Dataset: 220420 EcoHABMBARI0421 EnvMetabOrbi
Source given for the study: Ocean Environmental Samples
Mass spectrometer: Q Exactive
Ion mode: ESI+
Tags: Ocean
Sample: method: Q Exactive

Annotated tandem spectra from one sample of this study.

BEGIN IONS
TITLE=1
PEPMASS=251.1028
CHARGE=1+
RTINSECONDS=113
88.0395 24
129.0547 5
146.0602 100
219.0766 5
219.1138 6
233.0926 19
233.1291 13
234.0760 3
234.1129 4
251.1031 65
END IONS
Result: Composition C12H15N2O4+; not identified further.
Peaks: 88.0395: C3H6NO2+; 129.0547: C6H9O3+; 146.0602: C9H8NO+; 219.0766: C11H11N2O3+ (CH4O lost); 233.0926: C12H13N2O3+ (H2O lost); 251.1031: C12H15N2O4+ (precursor)

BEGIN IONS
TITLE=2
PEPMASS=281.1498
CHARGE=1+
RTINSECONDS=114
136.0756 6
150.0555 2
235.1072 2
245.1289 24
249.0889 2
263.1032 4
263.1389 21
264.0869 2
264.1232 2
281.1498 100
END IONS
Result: Composition C14H21N2O4+; not identified further.
Peaks: 136.0756: C8H10NO+; 150.0555: C8H8NO2+; 235.1072: C12H15N2O3+ (C2H6O lost); 245.1289: C14H17N2O2+ (2 H2O lost); 263.1389: C14H19N2O3+ (H2O lost); 264.1232: C14H18NO4+ (NH3 lost); 281.1498: C14H21N2O4+ (precursor)

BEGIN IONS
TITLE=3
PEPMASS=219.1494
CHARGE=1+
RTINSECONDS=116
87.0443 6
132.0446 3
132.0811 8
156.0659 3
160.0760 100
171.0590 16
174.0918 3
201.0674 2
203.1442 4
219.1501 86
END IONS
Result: Composition C13H19N2O+; not identified further. Likely class: Indoles and derivatives.
Chance of each structure: Cinobufotenine, C[N+](C)(C)CCc1c[nH]c2ccc(O)cc12 as [M]+ 0.18; N-despropyl ropinirole, CCCNCCc1cccc2c1CC(=O)N2 as [M+H]+ 0.03; not listed 0.79
Peaks: 132.0811: C9H10N+ (C4H9NO lost); 160.0760: C10H10NO+ (C3H9N lost); 219.1501: C13H19N2O+ (precursor)

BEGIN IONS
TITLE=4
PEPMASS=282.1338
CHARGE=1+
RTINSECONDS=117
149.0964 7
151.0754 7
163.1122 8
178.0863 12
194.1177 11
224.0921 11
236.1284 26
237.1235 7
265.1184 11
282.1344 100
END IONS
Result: Likely formula C14H19NO5 ([M+H]+, ion C14H20NO5+).
Peaks: 149.0964: C10H13O+; 151.0754: C9H11O2+; 163.1122: C11H15O+; 178.0863: C10H12NO2+; 194.1177: C11H16NO2+ (C3H4O3 lost); 224.0921: C11H14NO4+ (C3H6O lost); 236.1284: C13H18NO3+ (CH2O2 lost); 282.1344: C14H20NO5+ (precursor)

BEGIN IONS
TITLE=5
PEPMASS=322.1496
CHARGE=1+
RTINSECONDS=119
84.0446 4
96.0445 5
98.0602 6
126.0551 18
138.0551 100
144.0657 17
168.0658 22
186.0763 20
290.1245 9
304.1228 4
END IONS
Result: Likely formula C13H23NO8 ([M+H]+, ion C13H24NO8+). Likely class: Organooxygen compounds.
Chance of each structure for C13H23NO8 [M+H]+: COC(=O)C(C)OC1C(O)C(CO)OC(OC)C1NC(C)=O 0.30; CC(=O)NC1C(OCCCCC(=O)O)OC(CO)C(O)C1O 0.03; not listed 0.67
Peaks: 84.0446: C4H6NO+; 96.0445: C5H6NO+; 98.0602: C5H8NO+; 126.0551: C6H8NO2+; 138.0551: C7H8NO2+; 144.0657: C6H10NO3+; 168.0658: C8H10NO3+; 186.0763: C8H12NO4+; 290.1245: C12H20NO7+ (CH4O lost)

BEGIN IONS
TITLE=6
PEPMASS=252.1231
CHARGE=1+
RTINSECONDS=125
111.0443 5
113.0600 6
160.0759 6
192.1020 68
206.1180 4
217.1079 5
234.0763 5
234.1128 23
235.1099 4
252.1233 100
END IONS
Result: Composition C13H18NO4+; not identified further.
Peaks: 111.0443: C6H7O2+; 113.0600: C6H9O2+; 160.0759: C10H10NO+ (C3H8O3 lost); 192.1020: C11H14NO2+ (C2H4O2 lost); 206.1180: C12H16NO2+ (CH2O2 lost); 234.1128: C13H16NO3+ (H2O lost); 252.1233: C13H18NO4+ (precursor)

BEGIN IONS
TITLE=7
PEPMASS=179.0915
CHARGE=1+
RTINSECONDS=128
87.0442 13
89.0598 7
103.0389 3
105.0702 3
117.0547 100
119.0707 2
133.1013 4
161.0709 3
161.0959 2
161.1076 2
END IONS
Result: Likely formula C7H14O5 ([M+H]+, ion C7H15O5+).
Chance of each structure for C7H14O5 [M+H]+: 2-(2-hydroxyethoxy)ethyl 2-methoxyacetate, COCC(=O)OCCOCCO 0.17; not listed 0.83
Peaks: 87.0442: C4H7O2+ (C3H8O3 lost); 89.0598: C4H9O2+ (C3H6O3 lost); 117.0547: C5H9O3+ (C2H6O2 lost)

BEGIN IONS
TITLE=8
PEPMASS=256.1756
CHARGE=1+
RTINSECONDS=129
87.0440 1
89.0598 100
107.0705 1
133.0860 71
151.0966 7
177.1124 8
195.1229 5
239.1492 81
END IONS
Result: pentaethylene glycol, OCCOCCOCCOCCOCCO; C10H22O6, [M+NH4]+. No standard was run. Likely class: Organooxygen compounds.
Chance of each structure for C10H22O6 [M+NH4]+: pentaethylene glycol, OCCOCCOCCOCCOCCO 0.91; not listed 0.09
Peaks: 89.0598: C4H9O2+ (piece *CCOCCO); 133.0860: C6H13O3+ (piece *CCOCCOCCO); 151.0966: C6H15O4+ (piece *OCCOCCOCCO); 177.1124: C8H17O4+ (piece *CCOCCOCCOCCO); 195.1229: C8H19O5+ (piece *OCCOCCOCCOCCO); 239.1492: C10H23O6+ (NH3 lost)

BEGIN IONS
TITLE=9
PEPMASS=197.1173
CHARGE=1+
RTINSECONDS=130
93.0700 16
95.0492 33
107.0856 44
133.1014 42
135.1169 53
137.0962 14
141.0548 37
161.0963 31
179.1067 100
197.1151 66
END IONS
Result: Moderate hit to Loliolide, CC12CC(O)CC(C)(C)C1=CC(=O)O2; C11H16O3 as [M+H]+. The formula is firmer than the structure. (Benzofurans).
Peaks: 93.0700: C7H9+; 95.0492: C6H7O+; 107.0856: C8H11+ (C3H6O3 lost); 133.1014: C10H13+ (CH2O2 + H2O lost); 135.1169: C10H15+ (CH2O3 lost); 137.0962: C9H13O+ (C2H4O2 lost); 161.0963: C11H13O+ (2 H2O lost); 179.1067: C11H15O2+ (H2O lost)

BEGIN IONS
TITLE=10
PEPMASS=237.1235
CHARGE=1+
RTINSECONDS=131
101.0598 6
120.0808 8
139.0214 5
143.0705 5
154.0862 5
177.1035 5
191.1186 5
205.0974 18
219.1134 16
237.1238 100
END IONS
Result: Composition C12H17N2O3+; not identified further.
Peaks: 101.0598: C5H9O2+; 120.0808: C8H10N+; 143.0705: C7H11O3+ (C5H6N2 lost); 154.0862: C8H12NO2+ (C4H5NO lost); 191.1186: C11H15N2O+ (CH2O2 lost); 205.0974: C11H13N2O2+ (CH4O lost); 219.1134: C12H15N2O2+ (H2O lost); 237.1238: C12H17N2O3+ (precursor)

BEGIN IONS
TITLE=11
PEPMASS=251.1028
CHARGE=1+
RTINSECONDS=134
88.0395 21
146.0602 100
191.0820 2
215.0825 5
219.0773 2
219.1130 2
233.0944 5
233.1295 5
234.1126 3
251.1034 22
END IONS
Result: Composition C12H15N2O4+; not identified further.
Peaks: 88.0395: C3H6NO2+; 146.0602: C9H8NO+; 215.0825: C12H11N2O2+ (2 H2O lost); 251.1034: C12H15N2O4+ (precursor)

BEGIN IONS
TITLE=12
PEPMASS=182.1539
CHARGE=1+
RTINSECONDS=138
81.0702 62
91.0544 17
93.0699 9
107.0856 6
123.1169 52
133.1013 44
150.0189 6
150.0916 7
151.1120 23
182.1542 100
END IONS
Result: Composition C11H20NO+; not identified further.
Peaks: 81.0702: C6H9+; 91.0544: C7H7+ (C4H13NO lost); 93.0699: C7H9+ (C4H11NO lost); 107.0856: C8H11+ (C3H9NO lost); 123.1169: C9H15+ (C2H5NO lost); 133.1013: C10H13+ (CH7NO lost); 151.1120: C10H15O+ (CH5N lost); 182.1542: C11H20NO+ (precursor)

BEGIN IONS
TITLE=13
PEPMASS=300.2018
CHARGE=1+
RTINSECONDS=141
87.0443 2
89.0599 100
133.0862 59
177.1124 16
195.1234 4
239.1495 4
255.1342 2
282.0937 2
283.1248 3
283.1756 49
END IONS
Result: Hexaethylene glycol, OCCOCCOCCOCCOCCOCCO; C12H26O7, [M+NH4]+. No standard was run. Likely class: Organooxygen compounds.
Chance of each structure for C12H26O7 [M+NH4]+: Hexaethylene glycol, OCCOCCOCCOCCOCCOCCO 0.95; not listed 0.05
Peaks: 89.0599: C4H9O2+ (piece *CCOCCO); 133.0862: C6H13O3+ (piece *CCOCCOCCO); 283.1756: C12H27O7+ (NH3 lost)

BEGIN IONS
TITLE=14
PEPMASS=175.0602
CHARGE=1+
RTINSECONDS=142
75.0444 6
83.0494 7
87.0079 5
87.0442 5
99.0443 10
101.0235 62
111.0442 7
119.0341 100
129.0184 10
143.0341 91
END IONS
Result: Composition C7H11O5+; not identified further. Likely class: Keto acids and derivatives. May be an in-source fragment.
Peaks: 75.0444: C3H7O2+; 83.0494: C5H7O+ (C2H4O4 lost); 87.0079: C3H3O3+ (C4H8O2 lost); 87.0442: C4H7O2+ (C3H4O3 lost); 99.0443: C5H7O2+ (C2H4O3 lost); 101.0235: C4H5O3+ (C3H6O2 lost); 111.0442: C6H7O2+ (CH2O2 + H2O lost); 119.0341: C4H7O4+ (C3H4O lost); 129.0184: C5H5O4+ (C2H6O lost); 143.0341: C6H7O4+ (CH4O lost)

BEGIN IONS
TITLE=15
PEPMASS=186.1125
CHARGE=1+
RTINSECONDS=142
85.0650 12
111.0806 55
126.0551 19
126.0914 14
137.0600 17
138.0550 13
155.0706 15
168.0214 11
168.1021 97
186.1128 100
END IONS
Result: Composition C9H16NO3+; not identified further.
Peaks: 85.0650: C5H9O+; 111.0806: C7H11O+ (C2H5NO2 lost); 126.0551: C6H8NO2+ (C3H8O lost); 126.0914: C7H12NO+ (C2H4O2 lost); 137.0600: C8H9O2+ (CH7NO lost); 138.0550: C7H8NO2+ (C2H8O lost); 155.0706: C8H11O3+ (CH5N lost); 168.1021: C9H14NO2+ (H2O lost); 186.1128: C9H16NO3+ (precursor)

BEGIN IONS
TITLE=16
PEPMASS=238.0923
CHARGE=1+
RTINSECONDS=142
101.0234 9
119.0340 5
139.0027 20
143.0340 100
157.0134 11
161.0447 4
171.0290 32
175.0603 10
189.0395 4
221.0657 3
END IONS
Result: Likely formula C8H12O7 ([M+NH4]+, ion C8H16NO7+). Likely class: Carboxylic acids and derivatives.
Chance of each structure for C8H12O7 [M+NH4]+: Citronensauredimethylester, COC(=O)CC(O)(CC(=O)OC)C(=O)O 0.31; dimethyl citrate, COC(=O)CC(O)(CC(=O)O)C(=O)OC 0.13; 3-methoxy-3-methoxycarbonylpentanedioic acid, COC(=O)C(CC(=O)O)(CC(=O)O)OC 0.04; not listed 0.52
Peaks: 101.0234: C4H5O3+; 119.0340: C4H7O4+; 143.0340: C6H7O4+ (C2H9NO3 lost); 157.0134: C6H5O5+ (C2H11NO2 lost); 171.0290: C7H7O5+ (CH9NO2 lost); 175.0603: C7H11O5+ (CH5NO2 lost); 189.0395: C7H9O6+ (CH7NO lost)

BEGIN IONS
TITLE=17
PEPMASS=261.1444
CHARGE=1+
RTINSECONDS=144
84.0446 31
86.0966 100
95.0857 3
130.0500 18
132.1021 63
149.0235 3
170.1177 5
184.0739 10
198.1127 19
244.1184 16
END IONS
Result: gamma-Glutamylleucine, C11H20N2O5, [M+H]+, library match (level 2). SMILES CC(C)CC(N=C(O)CCC(N)C(=O)O)C(=O)O No standard was run, so an isomer is possible. Class: Organic acids and derivatives > Carboxylic acids and derivatives.
Peaks: 84.0446: C4H6NO+; 86.0966: C5H12N+; 130.0500: C5H8NO3+; 132.1021: C6H14NO2+; 170.1177: C9H16NO2+ (C2H5NO3 lost); 198.1127: C10H16NO3+ (CH5NO2 lost); 244.1184: C11H18NO5+ (NH3 lost)

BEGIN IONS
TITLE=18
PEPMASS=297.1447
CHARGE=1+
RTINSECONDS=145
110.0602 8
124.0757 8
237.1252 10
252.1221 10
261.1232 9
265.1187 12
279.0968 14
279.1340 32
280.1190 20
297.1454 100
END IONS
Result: Composition C14H21N2O5+; not identified further.
Peaks: 110.0602: C6H8NO+; 124.0757: C7H10NO+; 261.1232: C14H17N2O3+ (2 H2O lost); 265.1187: C13H17N2O4+ (CH4O lost); 279.1340: C14H19N2O4+ (H2O lost); 280.1190: C14H18NO5+ (NH3 lost); 297.1454: C14H21N2O5+ (precursor)

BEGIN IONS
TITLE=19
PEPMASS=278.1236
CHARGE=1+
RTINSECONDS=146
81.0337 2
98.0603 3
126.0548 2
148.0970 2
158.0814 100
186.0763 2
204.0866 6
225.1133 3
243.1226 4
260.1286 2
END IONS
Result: Likely formula C11H19NO7 ([M+H]+, ion C11H20NO7+). Likely class: Carboxylic acids and derivatives.
Peaks: 158.0814: C7H12NO3+; 204.0866: C8H14NO5+ (C3H6O2 lost)

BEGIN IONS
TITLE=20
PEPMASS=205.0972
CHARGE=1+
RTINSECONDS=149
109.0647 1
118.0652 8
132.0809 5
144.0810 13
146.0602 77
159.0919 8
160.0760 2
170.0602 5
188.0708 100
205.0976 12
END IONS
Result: [M+H]+, C11H12N2O2, NC(Cc1c[nH]c2ccccc12)C(=O)O, Tryptophan [level 2] Ambiguous: O=C(O)CNCc1c[nH]c2ccccc12 fits too. Belongs to Organoheterocyclic compounds / Indoles and derivatives.
Peaks: 118.0652: C8H8N+ (C3H5NO2 lost); 132.0809: C9H10N+ (C2H3NO2 lost); 144.0810: C10H10N+ (CH3NO2 lost); 146.0602: C9H8NO+ (C2H5NO lost); 159.0919: C10H11N2+ (CH2O2 lost); 160.0760: C10H10NO+ (CH3NO lost); 170.0602: C11H8NO+ (H2O + NH3 lost); 188.0708: C11H10NO2+ (NH3 lost); 205.0976: C11H13N2O2+ (precursor)

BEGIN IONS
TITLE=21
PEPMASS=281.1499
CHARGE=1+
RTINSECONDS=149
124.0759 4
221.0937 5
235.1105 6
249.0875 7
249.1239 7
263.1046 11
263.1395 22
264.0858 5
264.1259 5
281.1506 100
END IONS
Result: Composition C14H21N2O4+; not identified further.
Peaks: 124.0759: C7H10NO+; 249.1239: C13H17N2O3+ (CH4O lost); 263.1395: C14H19N2O3+ (H2O lost); 281.1506: C14H21N2O4+ (precursor)

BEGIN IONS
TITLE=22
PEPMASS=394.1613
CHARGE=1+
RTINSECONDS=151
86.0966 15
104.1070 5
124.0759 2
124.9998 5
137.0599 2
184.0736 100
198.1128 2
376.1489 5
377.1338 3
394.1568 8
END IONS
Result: Level 4: C18H23N3O7 | [M+H]+.
Peaks: 86.0966: C5H12N+; 104.1070: C5H14NO+; 184.0736: C9H12O4+•; 394.1568: C18H24N3O7+ (precursor)

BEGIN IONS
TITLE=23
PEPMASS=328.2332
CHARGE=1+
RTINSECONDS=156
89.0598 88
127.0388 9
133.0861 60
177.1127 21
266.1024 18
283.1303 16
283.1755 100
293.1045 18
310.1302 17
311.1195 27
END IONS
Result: Likely formula C14H30O7 ([M+NH4]+, ion C14H34NO7+). Likely class: Organooxygen compounds.
Peaks: 89.0598: C4H9O2+; 127.0388: C6H7O3+; 133.0861: C6H13O3+; 177.1127: C8H17O4+; 283.1755: C12H27O7+ (C2H7N lost)

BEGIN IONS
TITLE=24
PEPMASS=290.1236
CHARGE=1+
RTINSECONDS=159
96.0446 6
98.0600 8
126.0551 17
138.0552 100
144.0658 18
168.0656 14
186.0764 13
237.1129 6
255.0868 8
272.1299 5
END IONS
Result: Composition C12H20NO7+; not identified further. Likely class: Organooxygen compounds.
Peaks: 96.0446: C5H6NO+; 98.0600: C5H8NO+; 126.0551: C6H8NO2+; 138.0552: C7H8NO2+; 144.0658: C6H10NO3+; 168.0656: C8H10NO3+; 186.0764: C8H12NO4+; 255.0868: C12H15O6+ (H2O + NH3 lost)

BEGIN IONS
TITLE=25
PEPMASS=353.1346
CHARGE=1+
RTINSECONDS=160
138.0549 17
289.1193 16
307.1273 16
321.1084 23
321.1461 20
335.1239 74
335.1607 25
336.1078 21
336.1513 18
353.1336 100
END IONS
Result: Composition C16H21N2O7+; not identified further.
Peaks: 138.0549: C7H8NO2+; 289.1193: C15H17N2O4+ (CH2O2 + H2O lost); 321.1084: C15H17N2O6+ (CH4O lost); 335.1239: C16H19N2O6+ (H2O lost); 336.1078: C16H18NO7+ (NH3 lost); 353.1336: C16H21N2O7+ (precursor)

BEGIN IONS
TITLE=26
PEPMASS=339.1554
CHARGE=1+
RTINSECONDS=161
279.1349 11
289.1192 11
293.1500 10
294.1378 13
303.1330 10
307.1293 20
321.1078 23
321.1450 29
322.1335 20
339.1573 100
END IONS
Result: Composition C16H23N2O6+; not identified further.
Chance of each structure for C16H22N2O6 [M+H]+: Pyriferine b, C=C1CCC(OC)C(=O)C1=C(O)C1(C)NC(=O)CCC(N)C(=O)O1 0.13; not listed 0.87
Peaks: 279.1349: C14H19N2O4+ (C2H4O2 lost); 289.1192: C15H17N2O4+ (CH6O2 lost); 293.1500: C15H21N2O4+ (CH2O2 lost); 307.1293: C15H19N2O5+ (CH4O lost); 321.1450: C16H21N2O5+ (H2O lost); 339.1573: C16H23N2O6+ (precursor)

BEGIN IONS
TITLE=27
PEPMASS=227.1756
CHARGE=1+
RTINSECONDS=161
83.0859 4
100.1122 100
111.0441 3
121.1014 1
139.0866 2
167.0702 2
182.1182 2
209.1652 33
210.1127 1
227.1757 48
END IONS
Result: Composition C12H23N2O2+; not identified further.
Peaks: 83.0859: C6H11+; 100.1122: C6H14N+; 209.1652: C12H21N2O+ (H2O lost); 227.1757: C12H23N2O2+ (precursor)

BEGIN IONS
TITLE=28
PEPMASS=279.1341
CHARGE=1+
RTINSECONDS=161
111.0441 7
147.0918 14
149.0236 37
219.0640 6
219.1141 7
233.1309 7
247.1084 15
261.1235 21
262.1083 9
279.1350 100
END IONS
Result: Composition C14H19N2O4+; not identified further.
Peaks: 111.0441: C6H7O2+; 147.0918: C9H11N2+; 149.0236: C8H5O3+; 247.1084: C13H15N2O3+ (CH4O lost); 261.1235: C14H17N2O3+ (H2O lost); 262.1083: C14H16NO4+ (NH3 lost); 279.1350: C14H19N2O4+ (precursor)

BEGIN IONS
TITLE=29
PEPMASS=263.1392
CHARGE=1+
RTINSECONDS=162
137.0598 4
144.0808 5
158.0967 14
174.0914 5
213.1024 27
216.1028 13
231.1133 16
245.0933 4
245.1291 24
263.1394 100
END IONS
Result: Composition C14H19N2O3+; not identified further. May be an in-source fragment.
Peaks: 137.0598: C8H9O2+; 144.0808: C10H10N+; 158.0967: C11H12N+; 174.0914: C11H12NO+ (C3H7NO2 lost); 213.1024: C13H13N2O+ (CH6O2 lost); 216.1028: C13H14NO2+ (CH5NO lost); 231.1133: C13H15N2O2+ (CH4O lost); 245.1291: C14H17N2O2+ (H2O lost); 263.1394: C14H19N2O3+ (precursor)

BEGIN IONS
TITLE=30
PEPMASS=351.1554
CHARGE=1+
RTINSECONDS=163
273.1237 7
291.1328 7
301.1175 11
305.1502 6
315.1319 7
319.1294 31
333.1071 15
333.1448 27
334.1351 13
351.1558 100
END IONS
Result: Composition C17H23N2O6+; not identified further.
Peaks: 273.1237: C15H17N2O3+ (C2H6O3 lost); 305.1502: C16H21N2O4+ (CH2O2 lost); 319.1294: C16H19N2O5+ (CH4O lost); 333.1448: C17H21N2O5+ (H2O lost); 351.1558: C17H23N2O6+ (precursor)

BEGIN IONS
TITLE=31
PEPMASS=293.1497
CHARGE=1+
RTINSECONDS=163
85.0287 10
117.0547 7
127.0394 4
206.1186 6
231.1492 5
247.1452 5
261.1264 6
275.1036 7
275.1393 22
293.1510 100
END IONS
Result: Composition C15H21N2O4+; not identified further. May be an in-source fragment.
Peaks: 85.0287: C4H5O2+; 117.0547: C5H9O3+; 127.0394: C6H7O3+; 206.1186: C12H16NO2+ (C3H5NO2 lost); 231.1492: C14H19N2O+ (CH2O3 lost); 247.1452: C14H19N2O2+ (CH2O2 lost); 275.1393: C15H19N2O3+ (H2O lost); 293.1510: C15H21N2O4+ (precursor)

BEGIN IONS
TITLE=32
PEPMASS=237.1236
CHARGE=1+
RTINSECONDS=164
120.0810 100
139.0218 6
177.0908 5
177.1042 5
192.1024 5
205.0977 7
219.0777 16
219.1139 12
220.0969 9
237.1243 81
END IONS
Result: Likely formula C12H16N2O3 ([M+H]+, ion C12H17N2O3+).
Peaks: 120.0810: C8H10N+; 177.0908: C11H13O2+ (CH4N2O lost); 192.1024: C11H14NO2+ (CH3NO lost); 205.0977: C11H13N2O2+ (CH4O lost); 219.1139: C12H15N2O2+ (H2O lost); 220.0969: C12H14NO3+ (NH3 lost); 237.1243: C12H17N2O3+ (precursor)

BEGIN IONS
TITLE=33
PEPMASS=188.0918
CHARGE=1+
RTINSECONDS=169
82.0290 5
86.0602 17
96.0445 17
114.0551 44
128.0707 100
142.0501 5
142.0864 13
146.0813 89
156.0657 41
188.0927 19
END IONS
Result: Likely formula C8H13NO4 ([M+H]+, ion C8H14NO4+).
Chance of each structure for C8H13NO4 [M+H]+: methyl (2S,4R)-1-acetyl-4-hydroxypyrrolidine-2-carboxylate, COC(=O)C1CC(O)CN1C(C)=O 0.09; methyl (Z)-2-acetamido-4-methoxybut-2-enoate, COCC=C(NC(C)=O)C(=O)OC 0.06; not listed 0.85
Peaks: 82.0290: C4H4NO+; 86.0602: C4H8NO+; 96.0445: C5H6NO+ (C3H8O3 lost); 114.0551: C5H8NO2+ (C3H6O2 lost); 128.0707: C6H10NO2+ (C2H4O2 lost); 142.0501: C6H8NO3+ (C2H6O lost); 142.0864: C7H12NO2+ (CH2O2 lost); 146.0813: C6H12NO3+ (C2H2O lost); 156.0657: C7H10NO3+ (CH4O lost); 188.0927: C8H14NO4+ (precursor)

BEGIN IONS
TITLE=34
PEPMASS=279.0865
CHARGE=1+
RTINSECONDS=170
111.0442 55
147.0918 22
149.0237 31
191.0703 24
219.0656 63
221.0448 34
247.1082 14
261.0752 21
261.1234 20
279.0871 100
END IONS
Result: Composition C14H15O6+; not identified further.
Peaks: 111.0442: C6H7O2+; 149.0237: C8H5O3+; 191.0703: C11H11O3+ (C3H4O3 lost); 219.0656: C12H11O4+ (C2H4O2 lost); 221.0448: C11H9O5+ (C3H6O lost); 261.0752: C14H13O5+ (H2O lost); 279.0871: C14H15O6+ (precursor)

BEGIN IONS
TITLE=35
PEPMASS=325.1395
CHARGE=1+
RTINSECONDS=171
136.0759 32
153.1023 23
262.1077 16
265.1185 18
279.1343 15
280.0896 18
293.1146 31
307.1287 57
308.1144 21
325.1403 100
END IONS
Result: Composition C15H21N2O6+; not identified further.
Peaks: 136.0759: C8H10NO+; 153.1023: C8H13N2O+; 262.1077: C14H16NO4+ (CH5NO2 lost); 265.1185: C13H17N2O4+ (C2H4O2 lost); 279.1343: C14H19N2O4+ (CH2O2 lost); 307.1287: C15H19N2O5+ (H2O lost); 325.1403: C15H21N2O6+ (precursor)

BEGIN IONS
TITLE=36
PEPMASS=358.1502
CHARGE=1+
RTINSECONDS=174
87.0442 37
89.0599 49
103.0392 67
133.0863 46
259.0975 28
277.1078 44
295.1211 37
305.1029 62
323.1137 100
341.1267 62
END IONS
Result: Likely formula C16H20O8 ([M+NH4]+, ion C16H24NO8+).
Peaks: 87.0442: C4H7O2+; 89.0599: C4H9O2+; 103.0392: C4H7O3+; 133.0863: C6H13O3+; 259.0975: C15H15O4+ (CH9NO4 lost); 277.1078: C15H17O5+ (CH7NO3 lost); 305.1029: C16H17O6+ (2 H2O + NH3 lost); 323.1137: C16H19O7+ (H2O + NH3 lost)

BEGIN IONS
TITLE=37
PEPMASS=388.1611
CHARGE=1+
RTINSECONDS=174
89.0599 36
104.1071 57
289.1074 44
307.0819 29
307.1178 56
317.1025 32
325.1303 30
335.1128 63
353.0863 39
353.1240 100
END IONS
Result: Composition C17H26NO9+; not identified further.
Peaks: 89.0599: C4H9O2+; 289.1074: C16H17O5+ (CH9NO4 lost); 307.0819: C15H15O7+ (C2H11NO2 lost); 307.1178: C16H19O6+ (CH7NO3 lost); 317.1025: C17H17O6+ (H9NO3 lost); 335.1128: C17H19O7+ (2 H2O + NH3 lost); 353.1240: C17H21O8+ (H2O + NH3 lost)

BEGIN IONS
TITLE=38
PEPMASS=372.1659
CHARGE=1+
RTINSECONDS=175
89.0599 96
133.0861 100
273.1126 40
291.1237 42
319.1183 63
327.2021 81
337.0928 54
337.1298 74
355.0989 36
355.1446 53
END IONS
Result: Likely formula C17H22O8 ([M+NH4]+, ion C17H26NO8+).
Peaks: 89.0599: C4H9O2+; 133.0861: C6H13O3+; 273.1126: C16H17O4+ (CH9NO4 lost); 291.1237: C16H19O5+ (CH7NO3 lost); 319.1183: C17H19O6+ (2 H2O + NH3 lost)
